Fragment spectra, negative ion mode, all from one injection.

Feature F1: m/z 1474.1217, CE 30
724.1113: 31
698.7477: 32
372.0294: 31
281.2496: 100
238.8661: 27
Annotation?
Unassigned. RT 15.9 min.

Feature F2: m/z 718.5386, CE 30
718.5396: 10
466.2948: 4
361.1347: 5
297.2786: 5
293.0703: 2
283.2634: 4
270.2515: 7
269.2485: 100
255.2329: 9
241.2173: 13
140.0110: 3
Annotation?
PE 17:0_17:0, C39H78NO8P, [M-H]-; phosphatidylethanolamine by its class-specific fragments. Branching and the place of the chain on the backbone are not determined. RT 15.5 min.
Peak formulas, by exact mass: 241.2173 C15H29O2-; 255.2329 C16H31O2-; 269.2485 C17H33O2-; 718.5396 C39H77NO8P- precursor

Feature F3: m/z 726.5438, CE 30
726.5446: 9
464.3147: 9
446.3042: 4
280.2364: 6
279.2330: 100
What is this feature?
Ion C41H77NO7P-, likely [M-H]- of C41H78NO7P; structure open. RT 15.6 min.
Peak formulas, by exact mass: 279.2330 C18H31O2-; 446.3042 C23H45NO5P-; 464.3147 C23H47NO6P-; 726.5446 C41H77NO7P- precursor

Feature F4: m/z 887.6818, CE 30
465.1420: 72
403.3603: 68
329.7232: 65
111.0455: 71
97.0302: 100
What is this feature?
Unassigned. RT 15.4 min.

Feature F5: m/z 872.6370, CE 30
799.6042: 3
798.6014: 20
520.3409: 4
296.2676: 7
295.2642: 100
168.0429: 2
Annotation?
[M+CH3COO]- of PC 19:1_19:1, C46H88NO8P (rule-based lipid annotation). RT 15.9 min.
Peak formulas, by exact mass: 295.2642 C19H35O2-; 520.3409 C26H51NO7P-; 798.6014 C45H85NO8P- (loss of C3H6O2)

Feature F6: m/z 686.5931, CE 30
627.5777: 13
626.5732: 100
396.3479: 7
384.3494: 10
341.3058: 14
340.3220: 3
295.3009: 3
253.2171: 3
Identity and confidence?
The ion is C40H80NO7-. RT 15.9 min.
Peak formulas, by exact mass: 341.3058 C21H41O3-; 396.3479 C24H46NO3-; 626.5732 C38H76NO5- (loss of C2H4O2)

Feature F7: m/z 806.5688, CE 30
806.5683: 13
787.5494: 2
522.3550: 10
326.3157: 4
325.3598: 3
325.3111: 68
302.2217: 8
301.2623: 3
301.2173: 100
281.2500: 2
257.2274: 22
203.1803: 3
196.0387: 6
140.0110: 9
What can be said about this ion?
phosphatidylethanolamine; PE 20:5_21:0; C46H82NO8P; [M-H]-. Chain lengths come from the fragments; sn-positions and double-bond positions are open. RT 15.8 min.
Peak formulas, by exact mass: 140.0110 C2H7NO4P-; 196.0387 C5H11NO5P-; 257.2274 C19H29-; 301.2173 C20H29O2-; 325.3111 C21H41O2-; 522.3550 C26H53NO7P-; 806.5683 C46H81NO8P- precursor

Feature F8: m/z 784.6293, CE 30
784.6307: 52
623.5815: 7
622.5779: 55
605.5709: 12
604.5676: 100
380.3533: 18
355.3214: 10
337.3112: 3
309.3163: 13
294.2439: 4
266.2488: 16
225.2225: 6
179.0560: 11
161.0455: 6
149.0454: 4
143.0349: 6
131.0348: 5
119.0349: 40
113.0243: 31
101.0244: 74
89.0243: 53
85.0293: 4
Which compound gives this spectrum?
Lipid HexCer 39:1;O3 (C45H87NO9, [M-H]-); chains and positions are not fixed. RT 16.2 min.
Peak formulas, by exact mass: 89.0243 C3H5O3-; 101.0244 C4H5O3-; 113.0243 C5H5O3-; 119.0349 C4H7O4-; 131.0348 C5H7O4-; 143.0349 C6H7O4-; 161.0455 C6H9O5-; 179.0560 C6H11O6-; 225.2225 C15H29O-; 266.2488 C17H32NO-; 309.3163 C21H41O-; 355.3214 C22H43O3-; 380.3533 C24H46NO2-; 604.5676 C39H74NO3- (loss of C6H12O6); 622.5779 C39H76NO4- (loss of C6H10O5); 784.6307 C45H86NO9- precursor

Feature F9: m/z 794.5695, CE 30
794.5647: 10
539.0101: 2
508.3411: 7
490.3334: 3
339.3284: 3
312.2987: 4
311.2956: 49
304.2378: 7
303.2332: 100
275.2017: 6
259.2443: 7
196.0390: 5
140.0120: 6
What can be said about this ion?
Level 3: PE 20:0_20:4 | C45H82NO8P | [M-H]-. RT 16.0 min.
Peak formulas, by exact mass: 140.0120 C2H7NO4P-; 275.2017 C18H27O2-; 303.2332 C20H31O2-; 311.2956 C20H39O2-; 508.3411 C25H51NO7P-; 794.5647 C45H81NO8P- precursor

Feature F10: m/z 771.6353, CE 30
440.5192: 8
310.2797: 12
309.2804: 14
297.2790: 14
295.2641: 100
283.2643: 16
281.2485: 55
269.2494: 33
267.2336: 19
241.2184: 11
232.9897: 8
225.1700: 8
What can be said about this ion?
No annotation. RT 15.7 min.

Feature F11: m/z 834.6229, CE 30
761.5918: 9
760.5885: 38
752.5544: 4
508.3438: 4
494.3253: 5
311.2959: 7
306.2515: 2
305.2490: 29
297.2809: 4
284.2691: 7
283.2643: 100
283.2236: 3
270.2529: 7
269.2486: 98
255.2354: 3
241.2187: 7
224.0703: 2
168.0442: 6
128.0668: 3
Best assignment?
Level 3: PC 17:0_18:0 | C43H86NO8P | [M+CH3COO]-. RT 15.8 min.
Peak formulas, by exact mass: 269.2486 C17H33O2-; 283.2643 C18H35O2-; 305.2490 C20H33O2-; 311.2959 C20H39O2-; 494.3253 C24H49NO7P-

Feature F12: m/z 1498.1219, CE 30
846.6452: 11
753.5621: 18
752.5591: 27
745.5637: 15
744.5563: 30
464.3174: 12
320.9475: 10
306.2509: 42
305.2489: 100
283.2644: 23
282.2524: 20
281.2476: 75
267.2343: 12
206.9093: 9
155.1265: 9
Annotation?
No annotation. RT 15.9 min.

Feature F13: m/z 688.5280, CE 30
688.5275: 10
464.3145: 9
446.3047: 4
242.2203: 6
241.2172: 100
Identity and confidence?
The ion is C38H75NO7P-. RT 15.6 min.
Peak formulas, by exact mass: 241.2172 C15H29O2-; 464.3145 C23H47NO6P-; 688.5275 C38H75NO7P- precursor

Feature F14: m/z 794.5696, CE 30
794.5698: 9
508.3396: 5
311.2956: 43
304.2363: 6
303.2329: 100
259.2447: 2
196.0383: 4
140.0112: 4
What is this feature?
Level 3: PE 20:0_20:4 | C45H82NO8P | [M-H]-. Double-bond positions are not determined. RT 15.6 min.
Peak formulas, by exact mass: 140.0112 C2H7NO4P-; 303.2329 C20H31O2-; 311.2956 C20H39O2-; 508.3396 C25H51NO7P-; 794.5698 C45H81NO8P- precursor

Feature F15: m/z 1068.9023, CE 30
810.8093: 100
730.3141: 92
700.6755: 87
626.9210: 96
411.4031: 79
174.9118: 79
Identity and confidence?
Not annotated. RT 16.2 min.

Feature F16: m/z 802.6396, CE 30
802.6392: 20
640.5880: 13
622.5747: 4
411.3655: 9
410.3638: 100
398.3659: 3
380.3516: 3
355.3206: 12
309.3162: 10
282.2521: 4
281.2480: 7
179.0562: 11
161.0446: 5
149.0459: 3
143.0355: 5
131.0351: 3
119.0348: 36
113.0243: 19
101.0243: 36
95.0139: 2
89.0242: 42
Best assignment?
Lipid HexCer 39:0;O4 (C45H89NO10, [M-H]-); chains and positions are not fixed. RT 15.5 min.
Peak formulas, by exact mass: 89.0242 C3H5O3-; 101.0243 C4H5O3-; 113.0243 C5H5O3-; 119.0348 C4H7O4-; 143.0355 C6H7O4-; 161.0446 C6H9O5-; 179.0562 C6H11O6-; 281.2480 C18H33O2-; 309.3162 C21H41O-; 355.3206 C22H43O3-; 410.3638 C25H48NO3-; 640.5880 C39H78NO5- (loss of C6H10O5); 802.6392 C45H88NO10- precursor

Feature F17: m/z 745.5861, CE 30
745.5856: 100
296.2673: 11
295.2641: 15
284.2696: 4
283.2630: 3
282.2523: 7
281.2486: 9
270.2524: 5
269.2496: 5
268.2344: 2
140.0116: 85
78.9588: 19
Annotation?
Lipid PE-Cer 39:1;O3 (C41H83N2O7P, [M-H]-); chains and positions are not fixed. RT 15.6 min.
Peak formulas, by exact mass: 78.9588 O3P-; 140.0116 C2H7NO4P-; 281.2486 C18H33O2-; 295.2641 C19H35O2-; 745.5856 C41H82N2O7P- precursor

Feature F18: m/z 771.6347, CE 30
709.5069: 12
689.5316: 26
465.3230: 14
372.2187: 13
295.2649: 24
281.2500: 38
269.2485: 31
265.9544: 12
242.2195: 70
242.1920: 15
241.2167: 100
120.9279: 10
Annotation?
No confident match or formula. RT 15.6 min.

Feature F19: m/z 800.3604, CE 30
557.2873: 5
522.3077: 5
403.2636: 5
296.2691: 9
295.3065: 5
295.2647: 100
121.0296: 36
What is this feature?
No confident match or formula. RT 15.8 min.

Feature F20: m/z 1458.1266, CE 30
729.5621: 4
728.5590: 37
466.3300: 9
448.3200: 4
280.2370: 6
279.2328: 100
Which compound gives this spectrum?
The ion is C82H159N2O14P2-. This ion alone may not settle the call. RT 15.8 min.
Peak formulas, by exact mass: 279.2328 C18H31O2-; 466.3300 C23H49NO6P-

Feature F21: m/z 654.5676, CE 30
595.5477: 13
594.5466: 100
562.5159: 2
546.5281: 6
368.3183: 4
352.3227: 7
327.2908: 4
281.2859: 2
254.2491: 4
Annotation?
The ion is C39H76NO6-. RT 15.8 min.
Peak formulas, by exact mass: 352.3227 C22H42NO2-; 594.5466 C37H72NO4- (loss of C2H4O2)

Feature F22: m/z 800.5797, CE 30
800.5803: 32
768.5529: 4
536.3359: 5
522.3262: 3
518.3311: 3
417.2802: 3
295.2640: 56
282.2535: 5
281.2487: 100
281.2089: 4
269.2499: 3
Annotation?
Ion C44H83NO9P-, likely [M-H]- of C44H84NO9P; structure open. Likely class: Glycerophospholipids. RT 15.4 min.
Peak formulas, by exact mass: 281.2487 C18H33O2-; 295.2640 C19H35O2-; 536.3359 C26H51NO8P-; 800.5803 C44H83NO9P- precursor

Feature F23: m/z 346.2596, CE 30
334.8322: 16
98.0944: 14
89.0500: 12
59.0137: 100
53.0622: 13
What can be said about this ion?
The ion is C18H36NO5-. RT 16.1 min.
Peak formulas, by exact mass: 59.0137 C2H3O2-

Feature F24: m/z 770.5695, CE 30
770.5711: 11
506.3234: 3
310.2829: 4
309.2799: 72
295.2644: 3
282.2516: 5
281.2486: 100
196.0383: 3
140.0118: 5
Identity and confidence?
PE 18:1_20:1, C43H82NO8P, [M-H]-; phosphatidylethanolamine by its class-specific fragments. Chain lengths come from the fragments; sn-positions and double-bond positions are open. RT 15.7 min.
Peak formulas, by exact mass: 140.0118 C2H7NO4P-; 281.2486 C18H33O2-; 309.2799 C20H37O2-; 770.5711 C43H81NO8P- precursor

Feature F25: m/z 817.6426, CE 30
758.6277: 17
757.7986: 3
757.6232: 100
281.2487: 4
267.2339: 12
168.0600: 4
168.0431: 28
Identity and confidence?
Level 3: SM 39:1;O2 | C44H89N2O6P | [M+HCOO]-. RT 16.0 min.
Peak formulas, by exact mass: 168.0431 C4H11NO4P-; 267.2339 C17H31O2-; 281.2487 C18H33O2-; 757.6232 C43H86N2O6P- (loss of C2H4O2)

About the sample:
Instrument: Thermo Orbitrap ID-X Tribrid
This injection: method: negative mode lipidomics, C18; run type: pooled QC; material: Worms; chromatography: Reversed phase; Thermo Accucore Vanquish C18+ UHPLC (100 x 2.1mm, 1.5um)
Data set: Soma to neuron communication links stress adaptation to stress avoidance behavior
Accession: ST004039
